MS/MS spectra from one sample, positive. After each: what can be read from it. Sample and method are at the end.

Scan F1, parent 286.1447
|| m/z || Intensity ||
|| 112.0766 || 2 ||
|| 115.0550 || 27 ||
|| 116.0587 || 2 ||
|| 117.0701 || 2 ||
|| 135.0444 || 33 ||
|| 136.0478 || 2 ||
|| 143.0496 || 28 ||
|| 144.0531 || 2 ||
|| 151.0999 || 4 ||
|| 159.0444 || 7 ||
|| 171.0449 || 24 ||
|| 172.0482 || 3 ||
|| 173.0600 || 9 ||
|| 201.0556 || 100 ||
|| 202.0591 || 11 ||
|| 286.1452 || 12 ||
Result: [M+H]+ of Piperine (C17H19NO3); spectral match. O=C(C=CC=Cc1ccc2c(c1)OCO2)N1CCCCC1. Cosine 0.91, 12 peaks. RT 362 s.
Peaks:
112.0766: C6H10NO+ (*C(=O)N1CCCCC1)
115.0550: C9H7+
117.0701: C9H9+
135.0444: C8H7O2+
143.0496: C10H7O+
159.0444: C10H7O2+
171.0449: C11H7O2+
173.0600: C11H9O2+ (*C=CC=Cc1ccc2c(c1)OCO2)
201.0556: C12H9O3+ (*C(=O)C=CC=Cc1ccc2c(c1)OCO2)
286.1452: C17H20NO3+ (precursor)

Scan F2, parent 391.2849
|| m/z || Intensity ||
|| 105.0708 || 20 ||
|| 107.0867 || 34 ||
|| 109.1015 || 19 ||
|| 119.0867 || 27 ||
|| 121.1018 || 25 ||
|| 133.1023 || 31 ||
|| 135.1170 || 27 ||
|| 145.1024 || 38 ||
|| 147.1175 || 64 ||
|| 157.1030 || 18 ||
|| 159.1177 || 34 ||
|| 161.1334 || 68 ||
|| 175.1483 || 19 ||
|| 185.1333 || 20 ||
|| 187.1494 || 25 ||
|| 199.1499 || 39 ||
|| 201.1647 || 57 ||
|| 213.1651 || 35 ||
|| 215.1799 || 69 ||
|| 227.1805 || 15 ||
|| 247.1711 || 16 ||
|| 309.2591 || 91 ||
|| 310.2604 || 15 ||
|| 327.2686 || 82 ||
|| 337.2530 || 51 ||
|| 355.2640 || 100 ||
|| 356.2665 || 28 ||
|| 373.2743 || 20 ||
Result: Neutral formula C24H38O4 ([M+H]+); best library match 12-Ketolithocholic acid, SMILES C1(=O)CC2C(CCC3CC(O)CCC32C)C2CCC(C(C)CCC(=O)O)C12C. RT 358 s.
Peaks:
105.0708: C8H9+
107.0867: C8H11+
109.1015: C8H13+
119.0867: C9H11+
133.1023: C10H13+
135.1170: C10H15+
145.1024: C11H13+
147.1175: C11H15+
157.1030: C12H13+
159.1177: C12H15+
161.1334: C12H17+
175.1483: C13H19+
185.1333: C14H17+
187.1494: C14H19+
199.1499: C15H19+
201.1647: C15H21+
213.1651: C16H21+
215.1799: C16H23+
227.1805: C17H23+
247.1711: C16H23O2+
309.2591: C23H33+ (loss of CH6O4)
327.2686: C23H35O+ (loss of CH2O2 + H2O)
337.2530: C24H33O+ (loss of 3 H2O)
355.2640: C24H35O2+ (loss of 2 H2O)
373.2743: C24H37O3+ (loss of H2O)

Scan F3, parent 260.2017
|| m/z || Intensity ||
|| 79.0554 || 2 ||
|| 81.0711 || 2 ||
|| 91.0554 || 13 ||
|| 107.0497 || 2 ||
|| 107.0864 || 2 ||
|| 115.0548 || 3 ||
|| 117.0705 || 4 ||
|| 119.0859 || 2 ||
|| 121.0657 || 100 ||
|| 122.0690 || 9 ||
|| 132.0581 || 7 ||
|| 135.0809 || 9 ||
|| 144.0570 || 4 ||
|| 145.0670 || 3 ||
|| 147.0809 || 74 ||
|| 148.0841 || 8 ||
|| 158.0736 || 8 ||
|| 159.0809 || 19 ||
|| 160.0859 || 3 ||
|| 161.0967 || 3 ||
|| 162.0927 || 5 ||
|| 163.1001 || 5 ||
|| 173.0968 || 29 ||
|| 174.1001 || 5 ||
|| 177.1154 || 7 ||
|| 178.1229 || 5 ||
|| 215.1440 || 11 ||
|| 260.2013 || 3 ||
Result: Ion formula C17H26NO+; adduct and structure open. RT 248 s.
Peaks:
91.0554: C7H7+
117.0705: C9H9+
121.0657: C8H9O+
135.0809: C9H11O+
147.0809: C10H11O+
159.0809: C11H11O+
162.0927: C10H12NO+ (loss of C7H14)
173.0968: C12H13O+ (loss of C5H13N)
178.1229: C11H16NO+ (loss of C6H10)
215.1440: C15H19O+ (loss of C2H7N)
260.2013: C17H26NO+ (precursor)

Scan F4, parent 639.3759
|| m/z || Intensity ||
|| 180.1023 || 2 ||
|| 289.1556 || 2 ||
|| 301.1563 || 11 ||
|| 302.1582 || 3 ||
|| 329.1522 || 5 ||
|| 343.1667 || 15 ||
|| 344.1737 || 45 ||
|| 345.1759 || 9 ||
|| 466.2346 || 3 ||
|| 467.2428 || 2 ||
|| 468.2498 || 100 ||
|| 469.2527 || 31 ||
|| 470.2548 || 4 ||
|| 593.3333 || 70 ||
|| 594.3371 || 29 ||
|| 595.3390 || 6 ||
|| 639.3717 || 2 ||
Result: C35H51N4O7+; most likely C35H50N4O7 as [M+H]+. No structure assigned. RT 288 s.
Peaks:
301.1563: C17H21N2O3+
329.1522: C18H21N2O4+
343.1667: C19H23N2O4+
344.1737: C16H26NO7+
468.2498: C26H34N3O5+
593.3333: C33H45N4O6+ (loss of C2H6O)
639.3717: C35H51N4O7+ (precursor)

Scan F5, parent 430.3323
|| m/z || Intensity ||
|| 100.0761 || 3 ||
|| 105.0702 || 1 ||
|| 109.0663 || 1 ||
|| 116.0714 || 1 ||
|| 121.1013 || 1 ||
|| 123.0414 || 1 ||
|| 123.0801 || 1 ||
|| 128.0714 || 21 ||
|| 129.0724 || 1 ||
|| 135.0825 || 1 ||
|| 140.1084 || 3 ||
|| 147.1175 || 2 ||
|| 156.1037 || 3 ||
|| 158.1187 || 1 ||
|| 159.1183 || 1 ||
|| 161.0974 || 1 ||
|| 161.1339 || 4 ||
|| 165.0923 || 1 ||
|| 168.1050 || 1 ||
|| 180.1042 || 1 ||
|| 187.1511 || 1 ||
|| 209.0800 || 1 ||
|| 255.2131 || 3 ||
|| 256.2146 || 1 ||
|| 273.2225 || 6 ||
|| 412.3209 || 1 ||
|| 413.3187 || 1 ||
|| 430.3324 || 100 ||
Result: Ion formula C27H44NO3+; adduct and structure open. RT 285 s.
Peaks:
100.0761: C5H10NO+
128.0714: C6H10NO2+
140.1084: C8H14NO+
147.1175: C11H15+
156.1037: C8H14NO2+
161.1339: C12H17+
165.0923: C10H13O2+
255.2131: C19H27+
273.2225: C19H29O+
412.3209: C27H42NO2+ (loss of H2O)
430.3324: C27H44NO3+ (precursor)

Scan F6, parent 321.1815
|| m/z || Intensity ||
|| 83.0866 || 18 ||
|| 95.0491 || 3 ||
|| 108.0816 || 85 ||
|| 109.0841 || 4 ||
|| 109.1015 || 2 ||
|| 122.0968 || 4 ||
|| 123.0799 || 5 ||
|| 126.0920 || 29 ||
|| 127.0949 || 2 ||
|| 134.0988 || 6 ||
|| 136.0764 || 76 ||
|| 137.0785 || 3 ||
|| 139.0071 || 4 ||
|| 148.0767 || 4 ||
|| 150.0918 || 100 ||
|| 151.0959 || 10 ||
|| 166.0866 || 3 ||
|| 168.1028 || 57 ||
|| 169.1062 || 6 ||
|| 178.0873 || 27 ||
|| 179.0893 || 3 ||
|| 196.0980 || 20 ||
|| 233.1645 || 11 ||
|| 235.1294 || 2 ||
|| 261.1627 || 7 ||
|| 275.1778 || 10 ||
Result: C17H25N2O4+; most likely C17H24N2O4 as [M+H]+. No structure assigned. RT 269 s.
Peaks:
83.0866: C6H11+
108.0816: C7H10N+
126.0920: C7H12NO+
136.0764: C8H10NO+
150.0918: C9H12NO+
168.1028: C9H14NO2+
178.0873: C10H12NO2+
196.0980: C10H14NO3+
261.1627: C15H21N2O2+ (loss of C2H4O2)
275.1778: C16H23N2O2+ (loss of CH2O2)

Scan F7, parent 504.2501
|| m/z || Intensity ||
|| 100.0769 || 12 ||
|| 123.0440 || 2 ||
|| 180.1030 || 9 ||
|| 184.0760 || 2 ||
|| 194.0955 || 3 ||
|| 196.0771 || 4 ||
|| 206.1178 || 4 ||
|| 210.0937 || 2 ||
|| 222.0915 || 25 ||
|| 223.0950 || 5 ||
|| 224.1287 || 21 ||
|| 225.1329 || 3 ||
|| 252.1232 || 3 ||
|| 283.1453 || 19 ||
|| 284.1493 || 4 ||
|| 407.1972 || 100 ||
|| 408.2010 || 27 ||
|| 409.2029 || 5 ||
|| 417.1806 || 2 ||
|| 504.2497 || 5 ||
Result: C29H34N3O5+; most likely C29H33N3O5 as [M+H]+. No structure assigned. RT 317 s.
Candidates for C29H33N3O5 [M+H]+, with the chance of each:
COc1ccccc1OCCNCC(COc1cccc2[nH]c3ccccc3c12)OC(=O)C1CCCN1 (in silico) 9%
COc1ccccc1OCCN(CC(O)COc1cccc2[nH]c3ccccc3c12)C(=O)C1CCCN1 (in silico) 8%
not listed 83%
Peaks:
100.0769: C5H10NO+
180.1030: C10H14NO2+
196.0771: C13H10NO+
206.1178: C12H16NO2+
222.0915: C15H12NO+
224.1287: C12H18NO3+
283.1453: C17H19N2O2+
407.1972: C24H27N2O4+ (loss of C5H7NO)
504.2497: C29H34N3O5+ (precursor)

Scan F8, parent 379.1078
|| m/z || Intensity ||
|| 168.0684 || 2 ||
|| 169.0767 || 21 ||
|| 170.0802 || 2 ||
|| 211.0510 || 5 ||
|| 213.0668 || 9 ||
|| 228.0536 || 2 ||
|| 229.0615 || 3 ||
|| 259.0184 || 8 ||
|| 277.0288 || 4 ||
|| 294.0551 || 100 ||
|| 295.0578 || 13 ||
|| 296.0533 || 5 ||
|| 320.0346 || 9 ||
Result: Torasemidecarboxylic acid, C16H18N4O5S, [M+H]+, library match (level 2). SMILES CC(C)NC(=O)NS(=O)(=O)c1cnccc1Nc1cccc(C(=O)O)c1. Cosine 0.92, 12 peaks. RT 217 s.
Peaks:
259.0184: C12H7N2O3S+
277.0288: C12H9N2O4S+ (*S(=O)(=O)c1cnccc1Nc1cccc(C(=O)O)c1)
294.0551: C12H12N3O4S+ (*NS(=O)(=O)c1cnccc1Nc1cccc(C(=O)O)c1)
320.0346: C13H10N3O5S+ (*C(=O)NS(=O)(=O)c1cnccc1Nc1cccc(C(=O)O)c1)

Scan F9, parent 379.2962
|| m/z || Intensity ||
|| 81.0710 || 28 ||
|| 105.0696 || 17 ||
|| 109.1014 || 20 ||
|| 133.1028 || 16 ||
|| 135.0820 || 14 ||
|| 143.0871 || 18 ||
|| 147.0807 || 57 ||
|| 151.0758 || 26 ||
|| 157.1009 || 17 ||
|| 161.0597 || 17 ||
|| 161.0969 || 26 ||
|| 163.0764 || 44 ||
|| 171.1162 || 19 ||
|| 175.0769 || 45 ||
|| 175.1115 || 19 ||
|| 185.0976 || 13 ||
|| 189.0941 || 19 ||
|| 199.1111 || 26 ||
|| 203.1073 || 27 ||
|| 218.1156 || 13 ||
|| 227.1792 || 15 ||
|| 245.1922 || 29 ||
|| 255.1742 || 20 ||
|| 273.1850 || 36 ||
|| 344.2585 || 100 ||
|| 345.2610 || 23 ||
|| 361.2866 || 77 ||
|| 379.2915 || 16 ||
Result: Ion formula probably C22H39N2O3+. RT 322 s.
Peaks:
81.0710: C6H9+
105.0696: C8H9+
109.1014: C8H13+
133.1028: C10H13+
135.0820: C9H11O+
143.0871: C11H11+
147.0807: C10H11O+
151.0758: C9H11O2+
161.0597: C10H9O2+
161.0969: C11H13O+
163.0764: C10H11O2+
175.0769: C11H11O2+
185.0976: C13H13O+
203.1073: C13H15O2+
245.1922: C17H25O+
344.2585: C22H34NO2+ (loss of H2O + NH3)
361.2866: C22H37N2O2+ (loss of H2O)

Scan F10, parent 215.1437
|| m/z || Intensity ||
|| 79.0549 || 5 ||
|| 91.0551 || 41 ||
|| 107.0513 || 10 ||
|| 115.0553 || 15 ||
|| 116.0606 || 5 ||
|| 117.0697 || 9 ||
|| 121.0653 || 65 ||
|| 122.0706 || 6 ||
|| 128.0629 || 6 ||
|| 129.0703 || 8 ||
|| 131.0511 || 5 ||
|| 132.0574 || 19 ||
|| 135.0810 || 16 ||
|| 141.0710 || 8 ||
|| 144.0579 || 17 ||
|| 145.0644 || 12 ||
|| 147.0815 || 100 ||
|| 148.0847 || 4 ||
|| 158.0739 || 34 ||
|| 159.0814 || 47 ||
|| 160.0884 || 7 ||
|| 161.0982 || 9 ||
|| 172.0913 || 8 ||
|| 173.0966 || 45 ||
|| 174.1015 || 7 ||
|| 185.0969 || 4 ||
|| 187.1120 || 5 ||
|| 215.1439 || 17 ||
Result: Ion formula C15H19O+; adduct and structure open. RT 250 s.
Peaks:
79.0549: C6H7+
91.0551: C7H7+
115.0553: C9H7+
117.0697: C9H9+ (loss of C6H10O)
121.0653: C8H9O+ (loss of C7H10)
129.0703: C10H9+ (loss of C5H10O)
132.0574: C9H8O+•
135.0810: C9H11O+ (loss of C6H8)
141.0710: C11H9+ (loss of C4H10O)
144.0579: C10H8O+•
147.0815: C10H11O+ (loss of C5H8)
158.0739: C11H10O+•
159.0814: C11H11O+ (loss of C4H8)
173.0966: C12H13O+ (loss of C3H6)
185.0969: C13H13O+ (loss of C2H6)
187.1120: C13H15O+ (loss of C2H4)
215.1439: C15H19O+ (precursor)

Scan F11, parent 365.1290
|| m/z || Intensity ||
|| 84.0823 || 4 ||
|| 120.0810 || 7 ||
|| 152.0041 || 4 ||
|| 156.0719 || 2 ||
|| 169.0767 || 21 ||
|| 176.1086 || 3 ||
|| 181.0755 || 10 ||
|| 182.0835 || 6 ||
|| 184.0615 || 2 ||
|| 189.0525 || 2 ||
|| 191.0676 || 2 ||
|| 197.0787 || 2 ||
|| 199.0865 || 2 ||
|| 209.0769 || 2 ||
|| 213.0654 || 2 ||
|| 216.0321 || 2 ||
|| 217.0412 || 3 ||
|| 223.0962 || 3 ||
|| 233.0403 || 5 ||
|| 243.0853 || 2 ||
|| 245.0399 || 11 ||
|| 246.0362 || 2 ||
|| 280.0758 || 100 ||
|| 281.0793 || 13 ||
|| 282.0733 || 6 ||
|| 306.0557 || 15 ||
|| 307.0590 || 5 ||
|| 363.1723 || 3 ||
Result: Formula C16H20N4O4S, ion [M+H]+. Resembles Hydroxytorasemide (CC(C)NC(=O)NS(=O)(=O)c1cnccc1Nc1cccc(CO)c1) but not peak for peak; possibly an isomer. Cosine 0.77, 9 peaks. RT 211 s.
Peaks:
181.0755: C4H13N4O2S+
233.0403: C11H9N2O2S+
245.0399: C12H9N2O2S+
280.0758: C12H14N3O3S+ (loss of C4H7NO)
306.0557: C13H12N3O4S+ (loss of C3H9N)

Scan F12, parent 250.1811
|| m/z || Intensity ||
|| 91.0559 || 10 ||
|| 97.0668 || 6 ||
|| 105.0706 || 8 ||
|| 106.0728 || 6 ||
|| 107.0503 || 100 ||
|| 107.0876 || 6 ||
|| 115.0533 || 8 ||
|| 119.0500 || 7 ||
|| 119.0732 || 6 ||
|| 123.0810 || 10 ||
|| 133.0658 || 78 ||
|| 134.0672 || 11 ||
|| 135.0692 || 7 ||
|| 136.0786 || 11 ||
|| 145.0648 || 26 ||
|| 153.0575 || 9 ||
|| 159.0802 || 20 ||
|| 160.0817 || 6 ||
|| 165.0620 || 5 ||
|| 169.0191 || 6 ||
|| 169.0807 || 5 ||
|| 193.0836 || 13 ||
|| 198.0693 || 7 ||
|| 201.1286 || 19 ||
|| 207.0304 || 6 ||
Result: Ion formula C15H24NO2+; adduct and structure open. RT 199 s.
Peaks:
105.0706: C8H9+
107.0503: C7H7O+
119.0500: C8H7O+
133.0658: C9H9O+
201.1286: C14H17O+ (loss of CH7NO)

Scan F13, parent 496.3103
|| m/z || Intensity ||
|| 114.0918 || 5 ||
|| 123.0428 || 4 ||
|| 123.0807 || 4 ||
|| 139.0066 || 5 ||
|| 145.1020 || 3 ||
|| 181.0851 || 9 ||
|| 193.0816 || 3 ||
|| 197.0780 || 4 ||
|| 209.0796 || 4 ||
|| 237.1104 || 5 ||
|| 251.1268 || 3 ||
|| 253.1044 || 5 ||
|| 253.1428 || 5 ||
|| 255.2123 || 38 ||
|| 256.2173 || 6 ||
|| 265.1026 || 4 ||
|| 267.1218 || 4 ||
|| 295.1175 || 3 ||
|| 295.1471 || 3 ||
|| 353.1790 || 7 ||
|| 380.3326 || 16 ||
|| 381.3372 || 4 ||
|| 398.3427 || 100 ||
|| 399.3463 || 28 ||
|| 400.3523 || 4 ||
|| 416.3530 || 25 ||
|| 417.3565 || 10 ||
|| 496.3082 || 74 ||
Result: C27H46NO5S+; most likely C27H45NO5S as [M+H]+. No structure assigned. RT 319 s.
Candidates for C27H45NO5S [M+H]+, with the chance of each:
CC1CCC2(NC1)OC1CC3C4CCC5CC(OS(=O)(=O)O)CCC5(C)C4CCC3(C)C1C2C (in silico) 19%
not listed 81%
Peaks:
114.0918: C6H12NO+
139.0066: C3H7O4S+
253.1044: C17H17S+
255.2123: C19H27+
267.1218: C18H19S+
353.1790: C19H29O4S+
398.3427: C27H44NO+ (loss of H2O4S)
416.3530: C27H46NO2+ (loss of SO3)
496.3082: C27H46NO5S+ (precursor)

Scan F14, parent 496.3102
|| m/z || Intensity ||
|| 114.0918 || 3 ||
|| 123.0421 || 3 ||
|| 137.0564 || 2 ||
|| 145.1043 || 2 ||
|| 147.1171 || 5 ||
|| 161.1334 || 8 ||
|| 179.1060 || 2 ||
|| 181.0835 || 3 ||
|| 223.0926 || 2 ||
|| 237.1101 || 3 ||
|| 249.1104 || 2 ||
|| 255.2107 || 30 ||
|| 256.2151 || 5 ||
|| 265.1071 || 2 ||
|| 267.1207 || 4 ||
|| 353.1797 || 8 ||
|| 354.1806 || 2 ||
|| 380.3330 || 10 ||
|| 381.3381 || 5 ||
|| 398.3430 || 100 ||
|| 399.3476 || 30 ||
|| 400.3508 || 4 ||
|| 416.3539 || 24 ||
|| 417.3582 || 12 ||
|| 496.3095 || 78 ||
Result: C27H46NO5S+; most likely C27H45NO5S as [M+H]+. No structure assigned. RT 318 s.
Candidates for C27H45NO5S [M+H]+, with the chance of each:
CC1CCC2(NC1)OC1CC3C4CCC5CC(OS(=O)(=O)O)CCC5(C)C4CCC3(C)C1C2C (in silico) 19%
not listed 81%
Peaks:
147.1171: C11H15+
161.1334: C12H17+
255.2107: C19H27+
353.1797: C19H29O4S+
381.3381: C24H45O3+
398.3430: C27H44NO+ (loss of H2O4S)
416.3539: C27H46NO2+ (loss of SO3)
496.3095: C27H46NO5S+ (precursor)

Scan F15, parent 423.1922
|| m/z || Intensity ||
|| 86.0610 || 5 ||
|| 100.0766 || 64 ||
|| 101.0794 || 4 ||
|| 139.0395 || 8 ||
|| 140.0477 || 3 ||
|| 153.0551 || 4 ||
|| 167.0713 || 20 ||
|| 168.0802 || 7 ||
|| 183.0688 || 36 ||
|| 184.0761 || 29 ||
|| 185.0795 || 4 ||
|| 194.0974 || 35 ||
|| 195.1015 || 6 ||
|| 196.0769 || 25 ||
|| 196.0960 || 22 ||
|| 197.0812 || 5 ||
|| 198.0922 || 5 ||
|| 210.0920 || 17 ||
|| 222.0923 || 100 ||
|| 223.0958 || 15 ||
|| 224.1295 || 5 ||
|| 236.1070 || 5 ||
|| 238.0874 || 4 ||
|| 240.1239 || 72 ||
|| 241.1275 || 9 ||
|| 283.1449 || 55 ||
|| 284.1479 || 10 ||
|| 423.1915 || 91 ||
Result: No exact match. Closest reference: Carvedilol, COc1ccccc1OCCNCC(O)COc1cccc2[nH]c3ccccc3c12 ([M+H]+ 407.1965), shifted by +15.9949 (+O). Formula C24H26N2O5, [M+H]+. The formula is firmer than the structure. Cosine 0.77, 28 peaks. RT 267 s.
Peaks:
86.0610: C4H8NO+
100.0766: C5H10NO+
139.0395: C7H7O3+
167.0713: C9H11O3+
183.0688: C12H9NO+•
184.0761: C12H10NO+
194.0974: C14H12N+
196.0769: C13H10NO+
198.0922: C13H12NO+
210.0920: C14H12NO+
222.0923: C15H12NO+
224.1295: C12H18NO3+
236.1070: C16H14NO+
238.0874: C15H12NO2+
240.1239: C12H18NO4+
283.1449: C17H19N2O2+
423.1915: C24H27N2O5+ (precursor)

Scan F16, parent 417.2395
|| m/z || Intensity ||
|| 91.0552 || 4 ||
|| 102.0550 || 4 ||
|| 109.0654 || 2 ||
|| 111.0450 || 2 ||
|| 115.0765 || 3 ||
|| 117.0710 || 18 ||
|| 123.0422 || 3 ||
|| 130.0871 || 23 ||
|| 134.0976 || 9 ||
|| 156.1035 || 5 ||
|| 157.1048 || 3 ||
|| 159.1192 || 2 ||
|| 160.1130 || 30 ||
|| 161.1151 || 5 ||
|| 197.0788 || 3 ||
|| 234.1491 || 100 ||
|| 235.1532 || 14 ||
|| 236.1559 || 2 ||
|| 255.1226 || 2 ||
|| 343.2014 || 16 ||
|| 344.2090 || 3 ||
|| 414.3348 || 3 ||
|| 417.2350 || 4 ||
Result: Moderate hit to ramipril, CCOC(=O)C(CCc1ccccc1)NC(C)C(=O)N1C(C(=O)O)CC2CCCC21; C23H32N2O5 as [M+H]+. The formula is firmer than the structure. The spectrum does not separate it from Zabicipril (CCOC(=O)C(CCc1ccccc1)NC(C)C(=O)N1C2CCC(CC2)C1C(=O)O). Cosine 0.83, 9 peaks. RT 293 s.
Peaks:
91.0552: C7H7+
102.0550: C4H8NO2+
117.0710: C9H9+
130.0871: C6H12NO2+
134.0976: C9H12N+
156.1035: C8H14NO2+
160.1130: C11H14N+
234.1491: C14H20NO2+
343.2014: C20H27N2O3+ (loss of C3H6O2)

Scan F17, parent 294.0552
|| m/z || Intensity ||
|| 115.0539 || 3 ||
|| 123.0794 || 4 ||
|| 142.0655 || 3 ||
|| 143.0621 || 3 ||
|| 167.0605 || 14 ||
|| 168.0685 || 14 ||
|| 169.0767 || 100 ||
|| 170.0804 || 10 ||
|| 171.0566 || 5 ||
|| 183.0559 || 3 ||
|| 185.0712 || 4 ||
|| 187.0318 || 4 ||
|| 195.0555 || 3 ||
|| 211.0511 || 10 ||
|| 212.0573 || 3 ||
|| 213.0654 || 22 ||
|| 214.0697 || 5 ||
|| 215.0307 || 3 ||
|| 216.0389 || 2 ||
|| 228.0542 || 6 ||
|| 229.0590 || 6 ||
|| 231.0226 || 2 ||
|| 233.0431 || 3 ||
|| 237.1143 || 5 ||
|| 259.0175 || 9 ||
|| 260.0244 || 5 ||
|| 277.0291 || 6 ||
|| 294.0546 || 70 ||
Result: C12H12N3O4S+; most likely C12H11N3O4S as [M+H]+. No structure assigned. RT 219 s.
Candidates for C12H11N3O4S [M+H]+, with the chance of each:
NS(=O)(=O)c1cnccc1Nc1cccc(C(=O)O)c1 (in silico) 8%
NS(=O)(=O)c1cccnc1Nc1ccc(C(=O)O)cc1 (in silico) 7%
not listed 85%
Peaks:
167.0605: C11H7N2+
168.0685: C11H8N2+•
169.0767: C11H9N2+
171.0566: C10H7N2O+
185.0712: C11H9N2O+
211.0511: C12H7N2O2+ (loss of H5NO2S)
259.0175: C12H7N2O3S+ (loss of H2O + NH3)
277.0291: C12H9N2O4S+ (loss of NH3)
294.0546: C12H12N3O4S+ (precursor)

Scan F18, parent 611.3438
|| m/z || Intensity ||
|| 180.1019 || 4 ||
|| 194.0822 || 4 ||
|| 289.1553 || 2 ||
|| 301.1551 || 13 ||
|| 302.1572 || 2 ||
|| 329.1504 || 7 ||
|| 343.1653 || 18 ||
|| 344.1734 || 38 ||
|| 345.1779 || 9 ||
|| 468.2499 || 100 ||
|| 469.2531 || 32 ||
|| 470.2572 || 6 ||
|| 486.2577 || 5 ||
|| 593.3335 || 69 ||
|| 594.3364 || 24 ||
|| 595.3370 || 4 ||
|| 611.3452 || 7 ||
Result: C33H47N4O7+; most likely C33H46N4O7 as [M+H]+. No structure assigned. Class: Tetrapyrroles and derivatives. RT 270 s.
Candidates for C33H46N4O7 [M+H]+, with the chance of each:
CCC1C(C=C2NC(Cc3[nH]c(CC4NC(=O)C(C(C)O)=C4C)c(C)c3CCC(=O)O)=C(CCC(=O)O)C2C)NC(=O)C1C 6%
CC=C1C(O)NC(Cc2[nH]c(C=c3[nH]c(=C(O)C4NC(=O)C(C)C4CC)c(C)c3CCC(=O)O)c(CCC(=O)O)c2C)C1C 6%
not listed 88%
Peaks:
194.0822: C10H12NO3+
301.1551: C17H21N2O3+
329.1504: C18H21N2O4+
344.1734: C16H26NO7+
468.2499: C26H34N3O5+
593.3335: C33H45N4O6+ (loss of H2O)
611.3452: C33H47N4O7+ (precursor)

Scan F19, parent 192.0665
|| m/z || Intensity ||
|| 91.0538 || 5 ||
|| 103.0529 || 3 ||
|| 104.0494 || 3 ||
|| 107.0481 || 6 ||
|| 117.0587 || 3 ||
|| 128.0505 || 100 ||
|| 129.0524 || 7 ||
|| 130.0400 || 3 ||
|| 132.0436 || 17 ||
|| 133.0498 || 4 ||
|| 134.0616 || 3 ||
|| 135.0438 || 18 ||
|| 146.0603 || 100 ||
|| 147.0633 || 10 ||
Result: C10H9NO3, seen as [M+H]+. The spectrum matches (2-oxo-2,3-dihydro-1H-indol-3-yl)acetic acid, c1ccc2c(c1)N=C(O)C2CC(=O)O (MSI level 2). No standard was run, so an isomer is possible. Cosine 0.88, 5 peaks. RT 178 s.
Peaks:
91.0538: C7H7+ benzyl/tropylium
104.0494: C7H6N+ (loss of C3H4O3)
128.0505: C9H6N+ (loss of CH2O2 + H2O)
146.0603: C9H8NO+ (loss of CH2O2)

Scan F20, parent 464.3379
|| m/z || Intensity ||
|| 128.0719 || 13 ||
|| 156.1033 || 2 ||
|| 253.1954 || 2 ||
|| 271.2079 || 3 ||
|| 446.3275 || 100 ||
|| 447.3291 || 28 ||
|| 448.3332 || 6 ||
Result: C27H46NO5+; most likely C27H45NO5 as [M+H]+. No structure assigned. RT 234 s.
Peaks:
128.0719: C6H10NO2+
446.3275: C27H44NO4+ (loss of H2O)

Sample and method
Species named by the depositors: Homo sapiens
Mass spectrometer: maXis
Preparation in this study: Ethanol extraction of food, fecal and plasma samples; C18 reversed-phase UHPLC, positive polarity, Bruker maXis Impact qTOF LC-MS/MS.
Extract: ethanol
Method: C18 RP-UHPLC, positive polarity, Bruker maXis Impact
Dataset: CIAO C18-LC-MS/MS Positive Polarity
Tags: fecal, plasma, food
